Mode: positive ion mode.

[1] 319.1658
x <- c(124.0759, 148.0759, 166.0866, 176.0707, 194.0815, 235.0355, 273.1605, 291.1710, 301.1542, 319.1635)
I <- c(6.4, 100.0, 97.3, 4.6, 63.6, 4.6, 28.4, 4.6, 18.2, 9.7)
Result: Ion C17H23N2O4+, likely [M+H]+ of C17H22N2O4; structure open. tR 359 s.
Assigned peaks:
- 124.0759 C7H10NO+
- 148.0759 C9H10NO+
- 166.0866 C9H12NO2+
- 176.0707 C10H10NO2+
- 194.0815 C10H12NO3+
- 273.1605 C16H21N2O2+ (loss of CH2O2)
- 291.1710 C16H23N2O3+ (loss of CO)
- 301.1542 C17H21N2O3+ (loss of H2O)
- 319.1635 C17H23N2O4+ precursor

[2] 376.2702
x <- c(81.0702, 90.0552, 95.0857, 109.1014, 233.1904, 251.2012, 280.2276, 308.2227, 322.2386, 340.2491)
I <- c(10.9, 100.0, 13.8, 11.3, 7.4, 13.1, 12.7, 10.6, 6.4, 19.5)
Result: Ion C19H38NO6+, likely [M+H]+ of C19H37NO6; structure open. Class: Carboxylic acids and derivatives. tR 361 s.
Assigned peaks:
- 81.0702 C6H9+
- 90.0552 C3H8NO2+
- 95.0857 C7H11+
- 109.1014 C8H13+
- 233.1904 C16H25O+
- 251.2012 C16H27O2+
- 280.2276 C17H30NO2+ (loss of C2H8O4)
- 308.2227 C18H30NO3+ (loss of CH8O3)
- 322.2386 C19H32NO3+ (loss of 3 H2O)
- 340.2491 C19H34NO4+ (loss of 2 H2O)

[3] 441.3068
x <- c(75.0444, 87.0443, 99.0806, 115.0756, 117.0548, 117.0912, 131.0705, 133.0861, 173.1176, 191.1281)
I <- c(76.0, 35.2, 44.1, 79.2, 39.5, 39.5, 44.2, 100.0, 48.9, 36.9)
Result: Ion C21H45O9+, likely [M+H]+ of C21H44O9; structure open. Class: Organooxygen compounds. tR 349 s.
Assigned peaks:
- 75.0444 C3H7O2+
- 87.0443 C4H7O2+
- 99.0806 C6H11O+
- 115.0756 C6H11O2+
- 117.0548 C5H9O3+
- 117.0912 C6H13O2+
- 131.0705 C6H11O3+
- 173.1176 C9H17O3+
- 191.1281 C9H19O4+

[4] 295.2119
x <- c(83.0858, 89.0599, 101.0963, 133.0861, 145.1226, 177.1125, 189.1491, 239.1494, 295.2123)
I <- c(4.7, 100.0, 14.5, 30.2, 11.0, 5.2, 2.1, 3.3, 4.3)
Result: Composition C14H31O6+; not identified further. Class: Organooxygen compounds. tR 352 s.
Assigned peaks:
- 83.0858 C6H11+
- 89.0599 C4H9O2+
- 101.0963 C6H13O+
- 145.1226 C8H17O2+
- 177.1125 C8H17O4+
- 295.2123 C14H31O6+ precursor

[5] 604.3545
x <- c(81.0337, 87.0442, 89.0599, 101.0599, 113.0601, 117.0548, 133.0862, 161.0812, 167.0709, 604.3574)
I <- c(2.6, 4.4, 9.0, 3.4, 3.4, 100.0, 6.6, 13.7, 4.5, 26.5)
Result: Ion C26H54NO14+, likely [M+NH4]+ of C26H50O14; structure open. Class: Carboxylic acids and derivatives. tR 345 s.
Candidates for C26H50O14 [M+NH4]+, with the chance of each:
- CCOC(=O)CCOCCOCCOCCOCCOCCOCCOCCOCCOCCOCC(=O)OC (0.46)
- COC(=O)CCOCCOCCOCCOCCOCCOCCOCCOCCOCCOCCC(=O)OC (0.14)
- not listed (0.40)
Assigned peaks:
- 87.0442 C4H7O2+
- 89.0599 C4H9O2+
- 117.0548 C5H9O3+
- 161.0812 C7H13O4+
- 167.0709 C9H11O3+
- 604.3574 C26H54NO14+ precursor

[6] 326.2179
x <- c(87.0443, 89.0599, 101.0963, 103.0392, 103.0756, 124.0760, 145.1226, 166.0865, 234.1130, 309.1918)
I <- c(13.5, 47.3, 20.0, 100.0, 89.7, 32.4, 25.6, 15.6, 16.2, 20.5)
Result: Composition C14H32NO7+; not identified further. tR 364 s.
Assigned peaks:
- 87.0443 C4H7O2+
- 89.0599 C4H9O2+
- 101.0963 C6H13O+
- 103.0392 C4H7O3+
- 103.0756 C5H11O2+
- 145.1226 C8H17O2+
- 166.0865 C9H12NO2+
- 309.1918 C14H29O7+ (loss of NH3)

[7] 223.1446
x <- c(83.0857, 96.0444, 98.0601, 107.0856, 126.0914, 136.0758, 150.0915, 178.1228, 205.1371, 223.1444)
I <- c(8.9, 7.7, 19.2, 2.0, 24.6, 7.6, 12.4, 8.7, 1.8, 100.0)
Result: Composition C12H19N2O2+; not identified further. tR 355 s.
Assigned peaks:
- 83.0857 C6H11+
- 96.0444 C5H6NO+
- 98.0601 C5H8NO+
- 107.0856 C8H11+
- 126.0914 C7H12NO+ (loss of C5H7NO)
- 136.0758 C8H10NO+ (loss of C4H9NO)
- 150.0915 C9H12NO+ (loss of C3H7NO)
- 178.1228 C11H16NO+ (loss of CH3NO)
- 223.1444 C12H19N2O2+ precursor

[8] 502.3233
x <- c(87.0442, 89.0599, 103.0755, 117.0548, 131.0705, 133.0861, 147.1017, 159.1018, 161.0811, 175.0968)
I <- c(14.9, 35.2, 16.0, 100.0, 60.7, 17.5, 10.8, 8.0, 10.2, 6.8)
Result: Ion C22H48NO11+, likely [M+NH4]+ of C22H44O11; structure open. tR 356 s.
Candidates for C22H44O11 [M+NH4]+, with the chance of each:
- COC(=O)COCCOCCOCCOCCOCCOCCOCCOCCOC(C)C (0.23)
- CCOCCOCCOCCOCCOCCOCCOCCOCCOCCC(=O)OC (0.18)
- CCOC(=O)CCOCCOCCOCCOCCOCCOCCOCCOCCOC (0.09)
- not listed (0.50)
Assigned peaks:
- 87.0442 C4H7O2+
- 89.0599 C4H9O2+
- 103.0755 C5H11O2+
- 117.0548 C5H9O3+
- 131.0705 C6H11O3+
- 147.1017 C7H15O3+
- 159.1018 C8H15O3+
- 161.0811 C7H13O4+
- 175.0968 C8H15O4+

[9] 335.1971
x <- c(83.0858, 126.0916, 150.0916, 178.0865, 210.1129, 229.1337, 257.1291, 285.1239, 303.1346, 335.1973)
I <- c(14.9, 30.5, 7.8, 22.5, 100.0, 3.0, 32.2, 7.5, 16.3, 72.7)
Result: Composition C18H27N2O4+; not identified further. tR 351 s.
Assigned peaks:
- 83.0858 C6H11+
- 126.0916 C7H12NO+
- 150.0916 C9H12NO+
- 178.0865 C10H12NO2+
- 210.1129 C11H16NO3+
- 257.1291 C15H17N2O2+ (loss of C3H10O2)
- 335.1973 C18H27N2O4+ precursor

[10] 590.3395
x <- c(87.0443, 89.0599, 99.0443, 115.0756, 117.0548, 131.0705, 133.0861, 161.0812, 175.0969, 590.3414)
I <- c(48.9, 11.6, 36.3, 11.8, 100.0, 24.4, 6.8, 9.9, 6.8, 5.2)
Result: Ion C25H52NO14+, likely [M+NH4]+ of C25H48O14; structure open. Class: Carboxylic acids and derivatives. tR 362 s.
Candidates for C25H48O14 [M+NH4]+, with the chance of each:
- COC(=O)CCOCCOCCOCCOCCOCCOCCOCCOCCOCCOCCC(=O)O (0.26)
- CC(=O)OCCOCCOCCOCCOCCOCCOCCOCCOCCOCCOCCC(=O)O (0.05)
- COC(=O)CCOCCOCCOCCOCCOCCOCCOCCOCCOCCOCC(=O)OC (0.03)
- not listed (0.66)
Assigned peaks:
- 87.0443 C4H7O2+
- 89.0599 C4H9O2+
- 99.0443 C5H7O2+
- 115.0756 C6H11O2+
- 117.0548 C5H9O3+
- 131.0705 C6H11O3+
- 161.0812 C7H13O4+
- 175.0969 C8H15O4+
- 590.3414 C25H52NO14+ precursor

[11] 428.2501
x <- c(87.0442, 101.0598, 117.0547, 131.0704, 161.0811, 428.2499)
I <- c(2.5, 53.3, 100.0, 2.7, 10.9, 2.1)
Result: Ion C18H38NO10+, likely [M+NH4]+ of C18H34O10; structure open. tR 355 s.
Candidates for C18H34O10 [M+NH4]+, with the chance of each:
- COC(=O)COCCOCCOCCOCCOCCOCCOCC(C)=O (in silico) (0.07)
- CCOC(=O)CCOCCOCCOCCOCCOCCOCC(=O)OC (0.06)
- not listed (0.87)
Assigned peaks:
- 101.0598 C5H9O2+
- 117.0547 C5H9O3+
- 161.0811 C7H13O4+
- 428.2499 C18H38NO10+ precursor

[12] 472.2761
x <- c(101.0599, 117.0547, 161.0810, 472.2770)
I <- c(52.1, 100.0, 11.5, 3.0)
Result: Ion C20H42NO11+, likely [M+NH4]+ of C20H38O11; structure open. tR 365 s.
Candidates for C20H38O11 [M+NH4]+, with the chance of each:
- CCOC(=O)CCOCCOCCOCCOCCOCCOCCOCC(=O)OC (0.12)
- COC(=O)COCCOCCOCCOCCOCCOCCOCCOCC(C)=O (in silico) (0.05)
- COC(=O)CCCOCCOCCOCCOCCOCCOCCOCC(=O)OC (in silico) (0.03)
- not listed (0.80)
Assigned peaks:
- 101.0599 C5H9O2+
- 117.0547 C5H9O3+
- 161.0810 C7H13O4+
- 472.2770 C20H42NO11+ precursor

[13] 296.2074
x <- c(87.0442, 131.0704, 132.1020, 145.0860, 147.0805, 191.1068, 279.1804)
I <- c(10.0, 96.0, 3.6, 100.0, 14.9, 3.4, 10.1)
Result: Ion C13H30NO6+, likely [M+NH4]+ of C13H26O6; structure open. tR 347 s.
Assigned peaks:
- 87.0442 C4H7O2+
- 131.0704 C6H11O3+
- 145.0860 C7H13O3+
- 147.0805 C10H11O+
- 279.1804 C13H27O6+ (loss of NH3)

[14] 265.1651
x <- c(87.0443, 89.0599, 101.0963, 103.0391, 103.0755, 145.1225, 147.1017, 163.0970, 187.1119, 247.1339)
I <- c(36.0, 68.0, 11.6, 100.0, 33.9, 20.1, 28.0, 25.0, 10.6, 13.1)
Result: Ion C12H25O6+, likely [M+H]+ of C12H24O6; structure open. Class: Carboxylic acids and derivatives. tR 351 s.
Candidates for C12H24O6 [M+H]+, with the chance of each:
- 2-[2-[2-(2-butoxyethoxy)ethoxy]ethoxy]acetic acid, CCCCOCCOCCOCCOCC(=O)O (0.18)
- not listed (0.82)
Assigned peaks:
- 87.0443 C4H7O2+
- 89.0599 C4H9O2+
- 101.0963 C6H13O+
- 103.0391 C4H7O3+
- 103.0755 C5H11O2+
- 145.1225 C8H17O2+
- 147.1017 C7H15O3+
- 163.0970 C7H15O4+

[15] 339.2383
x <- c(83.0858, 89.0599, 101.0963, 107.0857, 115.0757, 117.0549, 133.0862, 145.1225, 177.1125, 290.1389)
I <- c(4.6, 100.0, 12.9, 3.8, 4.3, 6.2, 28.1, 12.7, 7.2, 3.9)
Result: Composition C16H35O7+; not identified further. Class: Organooxygen compounds. tR 365 s.
Assigned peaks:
- 83.0858 C6H11+
- 89.0599 C4H9O2+
- 101.0963 C6H13O+
- 115.0757 C6H11O2+
- 117.0549 C5H9O3+
- 145.1225 C8H17O2+
- 177.1125 C8H17O4+

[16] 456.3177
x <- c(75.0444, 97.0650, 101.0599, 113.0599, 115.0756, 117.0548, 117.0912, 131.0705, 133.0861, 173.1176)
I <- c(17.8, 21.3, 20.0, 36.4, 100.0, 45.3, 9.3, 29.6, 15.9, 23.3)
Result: Ion C21H46NO9+, likely [M+NH4]+ of C21H42O9; structure open. tR 355 s.
Assigned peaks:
- 75.0444 C3H7O2+
- 97.0650 C6H9O+
- 101.0599 C5H9O2+
- 113.0599 C6H9O2+
- 115.0756 C6H11O2+
- 117.0548 C5H9O3+
- 117.0912 C6H13O2+
- 131.0705 C6H11O3+
- 173.1176 C9H17O3+

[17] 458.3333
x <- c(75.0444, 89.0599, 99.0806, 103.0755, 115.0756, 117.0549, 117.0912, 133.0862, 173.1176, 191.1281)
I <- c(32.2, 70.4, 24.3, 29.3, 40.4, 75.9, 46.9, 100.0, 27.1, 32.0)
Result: Ion C21H48NO9+, likely [M+NH4]+ of C21H44O9; structure open. tR 356 s.
Assigned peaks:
- 75.0444 C3H7O2+
- 89.0599 C4H9O2+
- 99.0806 C6H11O+
- 103.0755 C5H11O2+
- 115.0756 C6H11O2+
- 117.0549 C5H9O3+
- 117.0912 C6H13O2+
- 173.1176 C9H17O3+
- 191.1281 C9H19O4+

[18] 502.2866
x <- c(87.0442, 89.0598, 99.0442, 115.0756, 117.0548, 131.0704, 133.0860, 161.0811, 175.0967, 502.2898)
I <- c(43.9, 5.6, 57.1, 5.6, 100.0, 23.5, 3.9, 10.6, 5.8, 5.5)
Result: Ion C21H44NO12+, likely [M+NH4]+ of C21H40O12; structure open. tR 346 s.
Candidates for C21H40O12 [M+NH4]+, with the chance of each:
- COC(=O)CCOCCOCCOCCOCCOCCOCCOCCOCCC(=O)O (0.28)
- COC(=O)CCOCCOCCOCCOCCOCCOCCOCCOCC(=O)OC (0.14)
- CC(=O)OCCOCCOCCOCCOCCOCCOCCOCCOCCC(=O)O (0.06)
- not listed (0.52)
Assigned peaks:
- 87.0442 C4H7O2+
- 89.0598 C4H9O2+
- 99.0442 C5H7O2+
- 115.0756 C6H11O2+
- 117.0548 C5H9O3+
- 131.0704 C6H11O3+
- 161.0811 C7H13O4+
- 175.0967 C8H15O4+
- 502.2898 C21H44NO12+ precursor

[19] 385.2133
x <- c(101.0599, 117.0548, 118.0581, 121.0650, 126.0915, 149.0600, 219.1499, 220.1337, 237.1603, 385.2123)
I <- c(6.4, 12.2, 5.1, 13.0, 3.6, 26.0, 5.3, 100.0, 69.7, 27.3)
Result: Composition C22H29N2O4+; not identified further. tR 348 s.
Assigned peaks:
- 101.0599 C5H9O2+
- 117.0548 C5H9O3+
- 121.0650 C8H9O+
- 149.0600 C9H9O2+
- 219.1499 C13H19N2O+
- 220.1337 C13H18NO2+
- 237.1603 C13H21N2O2+
- 385.2123 C22H29N2O4+ precursor

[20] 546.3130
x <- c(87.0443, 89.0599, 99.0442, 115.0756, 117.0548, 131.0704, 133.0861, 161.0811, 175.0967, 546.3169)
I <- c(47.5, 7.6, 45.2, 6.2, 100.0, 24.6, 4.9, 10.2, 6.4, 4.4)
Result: Ion C23H48NO13+, likely [M+NH4]+ of C23H44O13; structure open. Class: Carboxylic acids and derivatives. tR 354 s.
Candidates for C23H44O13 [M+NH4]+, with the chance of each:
- COC(=O)CCOCCOCCOCCOCCOCCOCCOCCOCCOCCC(=O)O (0.18)
- COC(=O)CCOCCOCCOCCOCCOCCOCCOCCOCCOCC(=O)OC (0.06)
- not listed (0.76)
Assigned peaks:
- 87.0443 C4H7O2+
- 89.0599 C4H9O2+
- 99.0442 C5H7O2+
- 115.0756 C6H11O2+
- 117.0548 C5H9O3+
- 131.0704 C6H11O3+
- 161.0811 C7H13O4+
- 175.0967 C8H15O4+
- 546.3169 C23H48NO13+ precursor

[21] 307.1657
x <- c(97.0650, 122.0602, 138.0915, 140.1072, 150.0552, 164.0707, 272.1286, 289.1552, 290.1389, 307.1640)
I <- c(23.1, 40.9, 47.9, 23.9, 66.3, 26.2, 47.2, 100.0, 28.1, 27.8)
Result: Composition C16H23N2O4+; not identified further. tR 346 s.
Assigned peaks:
- 97.0650 C6H9O+
- 122.0602 C7H8NO+
- 138.0915 C8H12NO+
- 140.1072 C8H14NO+
- 150.0552 C8H8NO2+
- 164.0707 C9H10NO2+
- 272.1286 C16H18NO3+ (loss of H2O + NH3)
- 289.1552 C16H21N2O3+ (loss of H2O)
- 290.1389 C16H20NO4+ (loss of NH3)
- 307.1640 C16H23N2O4+ precursor

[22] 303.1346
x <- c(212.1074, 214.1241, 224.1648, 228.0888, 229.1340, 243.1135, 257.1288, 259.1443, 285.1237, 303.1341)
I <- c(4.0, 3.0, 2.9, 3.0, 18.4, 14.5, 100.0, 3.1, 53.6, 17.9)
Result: Composition C16H19N2O4+; not identified further. tR 354 s.
Assigned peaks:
- 212.1074 C14H14NO+ (loss of C2H5NO3)
- 229.1340 C14H17N2O+ (loss of C2H2O3)
- 243.1135 C14H15N2O2+ (loss of C2H4O2)
- 257.1288 C15H17N2O2+ (loss of CH2O2)
- 285.1237 C16H17N2O3+ (loss of H2O)
- 303.1341 C16H19N2O4+ precursor

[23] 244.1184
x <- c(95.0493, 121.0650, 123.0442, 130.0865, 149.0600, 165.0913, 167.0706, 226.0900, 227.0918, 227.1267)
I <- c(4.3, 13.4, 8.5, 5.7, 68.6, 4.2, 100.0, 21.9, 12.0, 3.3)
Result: Composition C11H18NO5+; not identified further. tR 351 s.
Assigned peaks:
- 95.0493 C6H7O+
- 121.0650 C8H9O+
- 123.0442 C7H7O2+
- 149.0600 C9H9O2+ (loss of C2H9NO3)
- 165.0913 C10H13O2+ (loss of CH5NO3)
- 167.0706 C9H11O3+ (loss of C2H7NO2)
- 227.0918 C11H15O5+ (loss of NH3)

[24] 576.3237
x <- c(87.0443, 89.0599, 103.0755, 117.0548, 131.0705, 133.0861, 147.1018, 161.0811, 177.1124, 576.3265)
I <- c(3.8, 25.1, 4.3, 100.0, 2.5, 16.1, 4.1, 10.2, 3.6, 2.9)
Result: Ion C24H50NO14+, likely [M+NH4]+ of C24H46O14; structure open. Class: Carboxylic acids and derivatives. tR 348 s.
Candidates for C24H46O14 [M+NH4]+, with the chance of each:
- O=C(O)CCOCCOCCOCCOCCOCCOCCOCCOCCOCCOCCC(=O)O (0.24)
- COC(=O)COCCOCCOCCOCCOCCOCCOCCOCCOCCOCC(=O)OC (0.22)
- not listed (0.54)
Assigned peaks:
- 89.0599 C4H9O2+
- 103.0755 C5H11O2+
- 117.0548 C5H9O3+
- 147.1018 C7H15O3+
- 161.0811 C7H13O4+
- 576.3265 C24H50NO14+ precursor

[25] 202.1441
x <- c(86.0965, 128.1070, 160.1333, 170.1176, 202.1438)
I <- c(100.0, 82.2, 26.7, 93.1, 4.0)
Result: Ion C10H20NO3+, likely [M+H]+ of C10H19NO3; structure open. Class: Carboxylic acids and derivatives. tR 357 s.
Assigned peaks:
- 86.0965 C5H12N+
- 128.1070 C7H14NO+ (loss of C3H6O2)
- 160.1333 C8H18NO2+ (loss of C2H2O)
- 170.1176 C9H16NO2+ (loss of CH4O)
- 202.1438 C10H20NO3+ precursor

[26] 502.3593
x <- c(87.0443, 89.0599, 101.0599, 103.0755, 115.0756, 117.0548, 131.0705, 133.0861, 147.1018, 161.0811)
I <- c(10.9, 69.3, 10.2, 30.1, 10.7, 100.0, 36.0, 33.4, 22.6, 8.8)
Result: Ion C23H52NO10+, likely [M+NH4]+ of C23H48O10; structure open. Class: Organooxygen compounds. tR 359 s.
Assigned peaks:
- 87.0443 C4H7O2+
- 89.0599 C4H9O2+
- 101.0599 C5H9O2+
- 103.0755 C5H11O2+
- 115.0756 C6H11O2+
- 117.0548 C5H9O3+
- 131.0705 C6H11O3+
- 147.1018 C7H15O3+
- 161.0811 C7H13O4+

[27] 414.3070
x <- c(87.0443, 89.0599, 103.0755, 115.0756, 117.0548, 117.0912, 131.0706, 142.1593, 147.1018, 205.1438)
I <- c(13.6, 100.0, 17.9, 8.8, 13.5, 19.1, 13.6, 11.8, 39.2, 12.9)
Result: Ion C19H44NO8+, likely [M+NH4]+ of C19H40O8; structure open. Class: Organooxygen compounds. tR 350 s.
Assigned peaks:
- 87.0443 C4H7O2+
- 89.0599 C4H9O2+
- 103.0755 C5H11O2+
- 115.0756 C6H11O2+
- 117.0548 C5H9O3+
- 117.0912 C6H13O2+
- 131.0706 C6H11O3+
- 147.1018 C7H15O3+
- 205.1438 C10H21O4+

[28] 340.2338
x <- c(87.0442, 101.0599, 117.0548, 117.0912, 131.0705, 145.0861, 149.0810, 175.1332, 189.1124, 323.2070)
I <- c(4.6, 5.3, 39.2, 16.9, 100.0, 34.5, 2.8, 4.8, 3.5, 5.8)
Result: Ion C15H34NO7+, likely [M+NH4]+ of C15H30O7; structure open. tR 358 s.
Assigned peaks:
- 87.0442 C4H7O2+
- 101.0599 C5H9O2+
- 117.0548 C5H9O3+
- 117.0912 C6H13O2+
- 131.0705 C6H11O3+
- 145.0861 C7H13O3+
- 175.1332 C9H19O3+
- 323.2070 C15H31O7+ (loss of NH3)

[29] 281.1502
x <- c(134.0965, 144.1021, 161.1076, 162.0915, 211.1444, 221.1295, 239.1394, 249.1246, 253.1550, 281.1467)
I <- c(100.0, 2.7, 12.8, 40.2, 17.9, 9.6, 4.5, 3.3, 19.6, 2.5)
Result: Ion formula probably C14H21N2O4+. tR 349 s.
Assigned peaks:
- 134.0965 C9H12N+
- 161.1076 C10H13N2+
- 162.0915 C10H12NO+
- 211.1444 C11H19N2O2+ (loss of C3H2O2)
- 221.1295 C12H17N2O2+ (loss of C2H4O2)
- 239.1394 C12H19N2O3+ (loss of C2H2O)
- 253.1550 C13H21N2O3+ (loss of CO)
- 281.1467 C14H21N2O4+ precursor

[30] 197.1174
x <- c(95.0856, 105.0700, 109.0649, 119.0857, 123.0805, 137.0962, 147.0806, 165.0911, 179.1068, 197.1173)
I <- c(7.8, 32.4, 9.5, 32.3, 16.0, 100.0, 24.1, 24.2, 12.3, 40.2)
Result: Level 3: related to the [M+H]+ ion of Methyl jasmonate, CCC=CCC1C(=O)CCC1CC(=O)OC, with -C2H4 (-28.0313 Da). Formula C11H16O3, [M+H]+. Treat the relationship as a lead only. tR 367 s.
Assigned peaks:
- 95.0856 C7H11+
- 105.0700 C8H9+ (loss of C3H8O3)
- 109.0649 C7H9O+ (loss of C4H8O2)
- 119.0857 C9H11+ (loss of C2H6O3)
- 123.0805 C8H11O+ (loss of C3H6O2)
- 137.0962 C9H13O+ (loss of C2H4O2)
- 147.0806 C10H11O+ (loss of CH6O2)
- 165.0911 C10H13O2+ (loss of CH4O)
- 179.1068 C11H15O2+ (loss of H2O)
- 197.1173 C11H17O3+ precursor

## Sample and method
Source given for the study: environmental samples
Acquired on: Q Exactive
Study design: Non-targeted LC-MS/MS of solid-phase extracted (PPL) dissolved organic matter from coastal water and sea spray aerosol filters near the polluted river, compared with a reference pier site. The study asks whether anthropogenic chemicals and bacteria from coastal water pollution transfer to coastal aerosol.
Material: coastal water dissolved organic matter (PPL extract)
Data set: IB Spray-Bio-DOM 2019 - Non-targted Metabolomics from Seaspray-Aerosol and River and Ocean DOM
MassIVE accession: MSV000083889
